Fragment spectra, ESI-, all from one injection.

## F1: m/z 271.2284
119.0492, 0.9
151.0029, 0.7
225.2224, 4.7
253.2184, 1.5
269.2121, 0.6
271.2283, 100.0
Composition C16H31O3-; not identified further. Class: Fatty Acyls. Energy setting: 27.5.
Assigned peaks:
- 225.2224: C15H29O- loss of CH2O2
- 253.2184: C16H29O2- loss of H2O
- 271.2283: C16H31O3- precursor

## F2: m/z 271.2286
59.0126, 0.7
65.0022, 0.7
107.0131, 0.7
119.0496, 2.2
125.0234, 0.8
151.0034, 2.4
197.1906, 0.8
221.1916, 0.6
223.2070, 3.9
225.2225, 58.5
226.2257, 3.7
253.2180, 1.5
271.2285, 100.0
Composition C16H31O3-; not identified further. Class: Fatty Acyls. Energy setting: 27.5.
Assigned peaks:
- 223.2070: C15H27O- loss of CH4O2
- 225.2225: C15H29O- loss of CH2O2
- 271.2285: C16H31O3- precursor

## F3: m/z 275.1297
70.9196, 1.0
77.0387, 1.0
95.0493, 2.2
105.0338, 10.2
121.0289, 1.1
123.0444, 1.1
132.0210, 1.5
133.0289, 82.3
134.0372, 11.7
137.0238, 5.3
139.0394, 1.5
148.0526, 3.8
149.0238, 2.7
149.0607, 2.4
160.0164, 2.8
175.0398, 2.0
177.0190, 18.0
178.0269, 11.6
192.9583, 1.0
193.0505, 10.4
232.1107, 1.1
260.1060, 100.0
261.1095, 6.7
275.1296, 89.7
C16H19O4-; most likely C16H20O4 as [M-H]-. No structure assigned. Class: Cinnamic acids and derivatives. Energy setting: 27.5.
Candidates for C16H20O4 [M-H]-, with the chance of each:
- 0.10 cyclohexyl (E)-3-(4-hydroxy-3-methoxyphenyl)prop-2-enoate, COc1cc(C=CC(=O)OC2CCCCC2)ccc1O
- 0.06 hex-3-enyl 3-(4-hydroxy-3-methoxyphenyl)prop-2-enoate, CCC=CCCOC(=O)C=Cc1ccc(O)c(OC)c1
- 0.84 not listed
Assigned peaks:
- 133.0289: C8H5O2- loss of C8H14O2
- 134.0372: C8H6O2-•
- 137.0238: C7H5O3- loss of C9H14O
- 177.0190: C9H5O4- loss of C7H14
- 178.0269: C9H6O4-•
- 193.0505: C10H9O4- loss of C6H10
- 260.1060: C15H16O4-•
- 275.1296: C16H19O4- precursor

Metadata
Species named by the depositors: Solidago canadensis
Instrument: Q Exactive
Data set: Reference metabolome of Solidago canadensis, several tissues, redundant spectra removed
